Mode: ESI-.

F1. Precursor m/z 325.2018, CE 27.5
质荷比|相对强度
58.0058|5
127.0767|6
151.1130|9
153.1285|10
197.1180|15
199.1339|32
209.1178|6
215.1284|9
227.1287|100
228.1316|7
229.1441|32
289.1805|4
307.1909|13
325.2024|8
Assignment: Likely formula C18H30O5 ([M-H]-, ion C18H29O5-). Likely class: Fatty Acyls. Confidence 0.99.
Assigned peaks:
325.2024: precursor
307.1909: C18H27O4- (loss of H2O)
229.1441: C12H21O4- (loss of C6H8O)
227.1287: C12H19O4- (loss of C6H10O)
215.1284: C11H19O4- (loss of C7H10O)
209.1178: C12H17O3- (loss of C6H12O2)
199.1339: C11H19O3- (loss of C7H10O2)
197.1180: C11H17O3- (loss of C7H12O2)
153.1285: C10H17O- (loss of C8H12O4)
151.1130: C10H15O- (loss of C8H14O4)
127.0767: C7H11O2- (loss of C11H18O3)

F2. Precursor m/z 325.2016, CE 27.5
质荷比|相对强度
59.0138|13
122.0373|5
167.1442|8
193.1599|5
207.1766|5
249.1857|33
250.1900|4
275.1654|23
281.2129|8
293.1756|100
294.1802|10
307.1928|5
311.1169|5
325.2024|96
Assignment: Likely formula C18H30O5 ([M-H]-, ion C18H29O5-). Confidence 0.99.
Assigned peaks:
325.2024: precursor
307.1928: C18H27O4- (loss of H2O)
293.1756: C17H25O4- (loss of CH4O)
281.2129: C17H29O3- (loss of CO2)
275.1654: C17H23O3- (loss of CH6O2)
249.1857: C16H25O2- (loss of C2H4O3)
207.1766: C14H23O- (loss of C4H6O4)
193.1599: C13H21O- (loss of C5H8O4)
167.1442: C11H19O- (loss of C7H10O4)
59.0138: C2H3O2-
Ranked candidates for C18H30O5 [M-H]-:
11-(2-methoxy-3,4-dimethyl-5-oxofuran-2-yl)undecanoic acid, COC1(CCCCCCCCCCC(=O)O)OC(=O)C(C)=C1C (0.19)
COC(=O)CCCCCCCCCCC1(O)OC(=O)C(C)=C1C (0.05)
CCC=C(C)C=CCCCC1(OC)CC(C)C(CC(=O)O)OO1 (0.03)
not listed (0.73)

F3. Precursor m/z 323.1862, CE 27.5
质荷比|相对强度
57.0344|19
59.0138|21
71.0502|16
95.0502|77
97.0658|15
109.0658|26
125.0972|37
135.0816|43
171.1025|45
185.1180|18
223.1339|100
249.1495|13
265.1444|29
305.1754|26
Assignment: The ion is C18H27O5-. Confidence 1.00.
Assigned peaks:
305.1754: C18H25O4- (loss of H2O)
265.1444: C15H21O4- (loss of C3H6O)
249.1495: C15H21O3- (loss of C3H6O2)
223.1339: C13H19O3- (loss of C5H8O2)
185.1180: C10H17O3- (loss of C8H10O2)
171.1025: C9H15O3- (loss of C9H12O2)
135.0816: C9H11O- (loss of C9H16O4)
125.0972: C8H13O- (loss of C10H14O4)
109.0658: C7H9O-
97.0658: C6H9O-
95.0502: C6H7O-
71.0502: C4H7O-
59.0138: C2H3O2-
57.0344: C3H5O-

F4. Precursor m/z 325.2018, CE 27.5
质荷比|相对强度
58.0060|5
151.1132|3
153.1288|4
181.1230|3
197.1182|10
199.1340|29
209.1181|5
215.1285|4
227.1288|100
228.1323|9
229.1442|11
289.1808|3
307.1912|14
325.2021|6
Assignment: Likely formula C18H30O5 ([M-H]-, ion C18H29O5-). Likely class: Fatty Acyls. Confidence 0.98.
Assigned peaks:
325.2021: precursor
307.1912: C18H27O4- (loss of H2O)
229.1442: C12H21O4- (loss of C6H8O)
227.1288: C12H19O4- (loss of C6H10O)
209.1181: C12H17O3- (loss of C6H12O2)
199.1340: C11H19O3- (loss of C7H10O2)
197.1182: C11H17O3- (loss of C7H12O2)

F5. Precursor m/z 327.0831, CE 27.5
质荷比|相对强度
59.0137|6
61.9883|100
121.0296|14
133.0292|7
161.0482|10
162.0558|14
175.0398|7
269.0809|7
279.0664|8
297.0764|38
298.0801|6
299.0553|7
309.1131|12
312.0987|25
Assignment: Unassigned.

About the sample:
Study organism: Erythrina variegata
Mass spectrometer: Q Exactive
Study: Reference metabolome of Erythrina variegata, several tissues, redundant spectra removed
